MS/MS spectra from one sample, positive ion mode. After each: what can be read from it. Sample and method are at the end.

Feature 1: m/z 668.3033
183.0794 41 = C13H11O+
197.0931 25
223.0744 13 = C15H11O2+
225.0892 100
225.1664 10
226.0921 14
227.1039 12 = C15H15O2+
243.1026 29 = C18H13N+•
409.1761 11
467.1826 13
Assignment: The ion is C36H46NO11+. Likely class: Prenol lipids. (p = 0.91). Eluted at 22.6 min.

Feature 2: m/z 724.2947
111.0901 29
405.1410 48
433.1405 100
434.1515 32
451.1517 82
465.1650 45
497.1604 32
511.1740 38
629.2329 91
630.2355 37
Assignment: Not annotated. Eluted at 23.0 min.

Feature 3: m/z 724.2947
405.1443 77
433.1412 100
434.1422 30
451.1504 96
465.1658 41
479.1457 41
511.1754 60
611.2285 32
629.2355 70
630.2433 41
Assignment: No confident match or formula. Eluted at 23.0 min.

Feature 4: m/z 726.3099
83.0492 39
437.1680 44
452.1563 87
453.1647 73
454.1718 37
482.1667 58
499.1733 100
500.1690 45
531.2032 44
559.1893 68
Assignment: Unassigned. Eluted at 23.5 min.

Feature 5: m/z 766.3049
225.0891 100
243.0995 21 = C15H15O3+
457.1539 21 = C17H29O14+
467.1824 43 = C30H27O5+
468.1888 19
475.1564 57 = C24H27O10+
699.2385 48 = C39H39O12+
700.2397 21
717.2531 37 = C39H41O13+
766.2969 21 = precursor
Assignment: The ion is C40H48NO14+. Likely class: Prenol lipids. (p = 0.93). Eluted at 23.7 min.

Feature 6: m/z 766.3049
99.0441 13 = C5H7O2+
183.0766 11
223.0741 8 = C15H11O2+
225.0895 100
226.0922 19
243.1001 22 = C15H15O3+
449.1702 9 = C30H25O4+
457.1405 11 = C16H27NO14+•
467.1808 12 = C30H27O5+
699.2379 14 = C39H39O12+
Assignment: Ion C40H48NO14+, likely [M+NH4]+ of C40H44O14; structure open. Likely class: Prenol lipids. (p = 0.93). Eluted at 23.7 min.

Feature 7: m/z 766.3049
99.0431 12 = C5H7O2+
183.0795 15 = C13H11O+
197.0939 23 = C14H13O+
213.0890 7 = C14H13O2+
215.1047 6 = C14H15O2+
223.0735 8 = C15H11O2+
225.0893 100
226.0932 17
241.0832 8 = C15H13O3+
243.1008 12 = C15H15O3+
Assignment: Ion C40H48NO14+, likely [M+NH4]+ of C40H44O14; structure open. Likely class: Prenol lipids. (p = 0.93). Eluted at 23.7 min.

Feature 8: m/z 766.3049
225.0890 100
243.0993 43 = C15H15O3+
275.1272 21 = C16H19O4+
457.1545 25 = C17H29O14+
467.1831 61 = C30H27O5+
475.1605 58
699.2408 58 = C39H39O12+
700.2432 29
717.2507 51 = C39H41O13+
718.2553 26 = C39H42O13+•
Assignment: The ion is C40H48NO14+. (p = 0.93). Eluted at 23.7 min.

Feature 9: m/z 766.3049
99.0440 10 = C5H7O2+
183.0797 12 = C13H11O+
223.0756 8 = C15H11O2+
225.0895 100
226.0920 17
241.0827 9
243.1006 23 = C15H15O3+
457.1568 9
467.1839 14 = C30H27O5+
699.2400 13 = C39H39O12+
Assignment: Ion C40H48NO14+, likely [M+NH4]+ of C40H44O14; structure open. Likely class: Prenol lipids. (p = 0.94). Eluted at 23.7 min.

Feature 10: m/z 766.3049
99.0444 10 = C5H7O2+
183.0802 16 = C13H11O+
197.0937 19 = C14H13O+
213.0894 5 = C14H13O2+
215.1049 7 = C14H15O2+
223.0751 9 = C15H11O2+
225.0893 100
226.0929 16
241.0850 10 = C15H13O3+
243.0997 12 = C15H15O3+
Assignment: Ion C40H48NO14+, likely [M+NH4]+ of C40H44O14; structure open. Likely class: Prenol lipids. (p = 0.94). Eluted at 23.7 min.

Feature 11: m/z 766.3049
225.0897 100
243.1016 34 = C15H15O3+
275.1255 24 = C16H19O4+
467.1844 74 = C30H27O5+
468.1865 25
475.1582 56 = C24H27O10+
699.2405 75 = C39H39O12+
700.2427 36
717.2492 67 = C39H41O13+
718.2546 27
Assignment: Ion C40H48NO14+, likely [M+NH4]+ of C40H44O14; structure open. Likely class: Prenol lipids. (p = 0.93). Eluted at 23.7 min.

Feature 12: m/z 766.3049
99.0437 9 = C5H7O2+
183.0786 14 = C13H11O+
223.0742 10 = C15H11O2+
225.0898 100
226.0930 14
241.0842 10 = C15H13O3+
243.0996 24 = C15H15O3+
439.1889 8 = C29H27O4+
467.1809 18 = C30H27O5+
699.2395 16 = C39H39O12+
Assignment: Ion C40H48NO14+, likely [M+NH4]+ of C40H44O14; structure open. Likely class: Prenol lipids. (p = 0.94). Eluted at 23.7 min.

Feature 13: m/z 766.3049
225.0895 100
243.1003 45 = C15H15O3+
275.1267 27 = C16H19O4+
439.1874 24 = C29H27O4+
467.1829 79 = C30H27O5+
475.1594 53 = C24H27O10+
699.2404 83 = C39H39O12+
700.2422 38
717.2509 71 = C39H41O13+
718.2549 28
Assignment: Ion C40H48NO14+, likely [M+NH4]+ of C40H44O14; structure open. Likely class: Prenol lipids. (p = 0.93). Eluted at 23.7 min.

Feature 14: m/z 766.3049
183.0791 13 = C13H11O+
197.0947 9 = C14H13O+
223.0741 9 = C15H11O2+
225.0901 100
226.0930 15
241.0845 12 = C15H13O3+
243.1005 25 = C15H15O3+
449.1707 9 = C30H25O4+
467.1841 18 = C30H27O5+
699.2406 16 = C39H39O12+
Assignment: Ion C40H48NO14+, likely [M+NH4]+ of C40H44O14; structure open. Likely class: Prenol lipids. (p = 0.94). Eluted at 23.7 min.

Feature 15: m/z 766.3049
99.0438 9 = C5H7O2+
183.0793 18 = C13H11O+
197.0944 19 = C14H13O+
213.0893 7 = C14H13O2+
215.1050 5 = C14H15O2+
223.0737 10 = C15H11O2+
225.0896 100
226.0940 15
241.0847 10 = C15H13O3+
243.0997 13 = C15H15O3+
Assignment: Ion C40H48NO14+, likely [M+NH4]+ of C40H44O14; structure open. Likely class: Prenol lipids. (p = 0.95). Eluted at 23.7 min.

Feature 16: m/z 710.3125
83.0486 48 = C5H7O+
223.0747 100 = C15H11O2+
225.0896 35
349.1535 31
363.1661 43 = C19H25NO6+•
373.1576 37 = C28H21O+
391.1673 60
409.1772 37 = C28H25O3+
419.1629 34
437.1745 47
Assignment: The ion is C38H48NO12+. Likely class: Prenol lipids. (p = 0.98). Eluted at 23.9 min.

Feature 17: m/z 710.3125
83.0494 50 = C5H7O+
105.0695 36 = C8H9+
223.0751 100 = C15H11O2+
225.0890 41
363.1694 67
373.1567 38 = C28H21O+
391.1674 83
409.1769 47 = C28H25O3+
419.1614 46
437.1724 61
Assignment: The ion is C38H48NO12+. Likely class: Prenol lipids. (p = 0.98). Eluted at 23.9 min.

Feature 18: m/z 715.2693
97.0753 1
111.0914 1
425.1554 1
467.1915 1 = C23H31O10+
655.2378 1
671.2783 1 = C37H44NaO10+
672.2786 1
683.2407 4 = C37H40NaO11+
684.2426 2
715.2698 100 = precursor
Assignment: Ion C38H44NaO12+, likely [M+Na]+ of C38H44O12; structure open. Likely class: Prenol lipids. This ion alone may not settle the call. (p = 0.91). Eluted at 23.9 min.

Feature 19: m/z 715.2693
97.0767 3
225.0868 1
655.2457 7 = C36H40NaO10+
656.2565 3
671.2880 1
672.2867 1
683.2415 33 = C37H40NaO11+
684.2466 12
685.2484 3
715.2690 100 = precursor
Assignment: Ion C38H44NaO12+, likely [M+Na]+ of C38H44O12; structure open. Likely class: Prenol lipids. This ion alone may not settle the call. (p = 0.91). Eluted at 23.9 min.

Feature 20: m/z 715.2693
83.0490 8 = C5H7O+
97.0741 6
611.2520 4
627.2557 4
655.2469 21 = C36H40NaO10+
656.2485 9
683.2418 100 = C37H40NaO11+
684.2439 34
685.2469 9
715.2709 66 = precursor
Assignment: Ion C38H44NaO12+, likely [M+Na]+ of C38H44O12; structure open. Likely class: Prenol lipids. This ion alone may not settle the call. (p = 0.91). Eluted at 23.9 min.

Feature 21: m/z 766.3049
225.0895 100
243.0999 35 = C15H15O3+
275.1259 30 = C16H19O4+
457.1552 27
467.1830 59 = C30H27O5+
475.1596 60 = C24H27O10+
699.2358 68 = C39H39O12+
700.2399 39 = C38H38NO12+
717.2512 57 = C39H41O13+
718.2484 26 = C38H40NO13+
Assignment: The ion is C40H48NO14+. Likely class: Prenol lipids. (p = 0.93). Eluted at 24.0 min.

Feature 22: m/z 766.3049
183.0811 19
223.0753 8 = C15H11O2+
225.0897 100
226.0918 17
243.1001 28 = C15H15O3+
439.1871 12 = C29H27O4+
449.1723 8 = C30H25O4+
457.1555 12
467.1841 17 = C30H27O5+
699.2429 13 = C39H39O12+
Assignment: Ion C40H48NO14+, likely [M+NH4]+ of C40H44O14; structure open. Likely class: Prenol lipids. (p = 0.94). Eluted at 24.0 min.

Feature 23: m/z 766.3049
99.0433 11 = C5H7O2+
183.0785 16 = C13H11O+
197.0942 18 = C14H13O+
213.0908 8 = C14H13O2+
215.1103 6
223.0775 8
225.0891 100
226.0928 17
241.0839 13 = C15H13O3+
243.0998 17 = C15H15O3+
Assignment: Ion C40H48NO14+, likely [M+NH4]+ of C40H44O14; structure open. Likely class: Prenol lipids. (p = 0.93). Eluted at 24.0 min.

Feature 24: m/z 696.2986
119.0828 17
291.1393 18
359.1769 19 = C28H23+
395.1591 18 = C27H23O3+
423.1575 41
455.1889 53 = C22H31O10+
483.1761 50
501.1866 35 = C30H29O7+
515.2040 100 = C31H31O7+
516.2103 24
Assignment: Ion C37H46NO12+, likely [M+NH4]+ of C37H42O12; structure open. Likely class: Prenol lipids. (p = 0.94). Eluted at 24.0 min.

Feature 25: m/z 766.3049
225.0894 100
467.1856 93
468.1796 34 = C29H26NO5+
475.1541 87 = C24H27O10+
476.1568 34
699.2388 100 = C39H39O12+
700.2487 34 = C39H40O12+•
717.2509 85 = C39H41O13+
718.2500 33 = C38H40NO13+
766.3130 32
Assignment: The ion is C40H48NO14+. Likely class: Prenol lipids. (p = 0.93). Eluted at 24.0 min.

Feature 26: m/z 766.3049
99.0450 9
183.0765 10
197.0937 10 = C14H13O+
225.0889 100
226.0896 12
243.0999 16 = C15H15O3+
457.1525 8 = C17H29O14+
467.1822 10 = C30H27O5+
475.1587 8 = C24H27O10+
699.2390 13 = C39H39O12+
Assignment: Ion C40H48NO14+, likely [M+NH4]+ of C40H44O14; structure open. Likely class: Prenol lipids. (p = 0.92). Eluted at 24.0 min.

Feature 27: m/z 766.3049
99.0399 15
183.0773 20
197.0959 10 = C14H13O+
223.0736 10 = C15H11O2+
225.0907 100
226.0922 13
241.0829 10 = C15H13O3+
243.1004 21 = C15H15O3+
277.1143 7
393.1820 7 = C28H25O2+
Assignment: Ion C40H48NO14+, likely [M+NH4]+ of C40H44O14; structure open. Likely class: Prenol lipids. (p = 0.92). Eluted at 24.0 min.

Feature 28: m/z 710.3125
83.0481 50 = C5H7O+
105.0696 49 = C8H9+
155.0831 43
223.0747 100 = C15H11O2+
363.1617 46 = C16H27O9+
377.1493 41 = C27H21O2+
391.1669 69
409.1788 49 = C28H25O3+
419.1606 49
437.1742 47
Assignment: The ion is C38H48NO12+. (p = 0.98). Eluted at 24.1 min.

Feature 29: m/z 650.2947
55.0547 51 = C4H7+
83.0492 100 = C5H7O+
143.0857 13 = C11H11+
145.0975 13
363.1705 29 = C27H23O+
391.1634 29 = C20H25NO7+•
409.1745 36
419.1628 29
437.1714 54
438.1720 16
Assignment: The ion is C36H44NO10+. (p = 0.97). Eluted at 24.1 min.

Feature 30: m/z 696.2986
119.0845 21 = C9H11+
291.1362 21 = C20H19O2+
395.1640 17 = C27H23O3+
423.1577 41
455.1829 40 = C29H27O5+
456.1836 17
483.1787 66
501.1900 30 = C30H29O7+
515.2044 100 = C31H31O7+
516.2074 25
Assignment: Ion C37H46NO12+, likely [M+NH4]+ of C37H42O12; structure open. Likely class: Prenol lipids. (p = 0.95). Eluted at 24.1 min.

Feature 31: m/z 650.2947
55.0550 21 = C4H7+
83.0496 100 = C5H7O+
363.1706 16 = C27H23O+
391.1666 30
409.1759 39 = C28H25O3+
419.1607 48
437.1732 90
438.1738 29
455.1846 24 = C29H27O5+
497.1937 15
Assignment: Ion C36H44NO10+, likely [M+NH4]+ of C36H40O10; structure open. Likely class: Prenol lipids. (p = 0.96). Eluted at 24.1 min.

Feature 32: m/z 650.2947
55.0549 56 = C4H7+
83.0489 100 = C5H7O+
145.1005 14 = C11H13+
363.1666 26 = C19H25NO6+•
365.1548 13 = C19H25O7+
391.1642 30
409.1784 29 = C28H25O3+
419.1603 30
437.1738 55
438.1728 13 = C21H28NO9+
Assignment: The ion is C36H44NO10+. Likely class: Prenol lipids. (p = 0.97). Eluted at 24.1 min.

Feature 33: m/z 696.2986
119.0842 21 = C9H11+
291.1380 18 = C20H19O2+
423.1563 51
455.1841 55 = C29H27O5+
456.1875 16
483.1768 72
484.1826 18
501.1855 30 = C30H29O7+
515.2036 100 = C31H31O7+
516.2058 35
Assignment: The ion is C37H46NO12+. Likely class: Prenol lipids. (p = 0.98). Eluted at 24.2 min.

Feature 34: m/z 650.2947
55.0546 29 = C4H7+
83.0490 100 = C5H7O+
145.0995 13 = C11H13+
391.1647 20
409.1768 33 = C28H25O3+
419.1631 38
420.1660 13
437.1703 91
438.1730 34
455.1818 19 = C29H27O5+
Assignment: The ion is C36H44NO10+. Likely class: Prenol lipids. (p = 0.97). Eluted at 24.2 min.

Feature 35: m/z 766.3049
223.0767 25
225.0893 100
226.0906 23
243.1012 43 = C15H15O3+
439.1834 24 = C21H29NO9+•
467.1871 82 = C23H31O10+
475.1556 71 = C24H27O10+
699.2388 94 = C39H39O12+
700.2427 42
717.2487 57 = C39H41O13+
Assignment: The ion is C40H48NO14+. Likely class: Prenol lipids. (p = 0.93). Eluted at 24.5 min.

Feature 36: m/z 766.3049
99.0433 9 = C5H7O2+
183.0799 12 = C13H11O+
223.0714 10
225.0894 100
226.0918 14
241.0873 7
243.0999 19 = C15H15O3+
467.1803 11 = C30H27O5+
699.2479 8
700.2366 6 = C38H38NO12+
Assignment: Ion C40H48NO14+, likely [M+NH4]+ of C40H44O14; structure open. (p = 0.93). Eluted at 24.5 min.

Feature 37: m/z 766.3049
99.0431 7 = C5H7O2+
183.0778 16
197.0951 14 = C14H13O+
201.0896 6 = C13H13O2+
223.0737 10 = C15H11O2+
225.0892 100
226.0904 16
227.1007 5
241.0819 7
243.0989 14 = C15H15O3+
Assignment: Ion C40H48NO14+, likely [M+NH4]+ of C40H44O14; structure open. Likely class: Prenol lipids. (p = 0.93). Eluted at 24.5 min.

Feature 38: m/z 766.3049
223.0731 20 = C15H11O2+
225.0897 100
243.1002 35 = C15H15O3+
449.1736 21 = C30H25O4+
467.1838 72 = C30H27O5+
468.1808 21
475.1594 60 = C24H27O10+
699.2404 75 = C39H39O12+
700.2438 31
717.2511 41 = C39H41O13+
Assignment: Ion C40H48NO14+, likely [M+NH4]+ of C40H44O14; structure open. Likely class: Prenol lipids. (p = 0.93). Eluted at 24.5 min.

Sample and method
Sample origin: Sarcandra hainanensis
Instrument: 6520B Q-TOF LC/MS
Run details: material: plant extract
Study: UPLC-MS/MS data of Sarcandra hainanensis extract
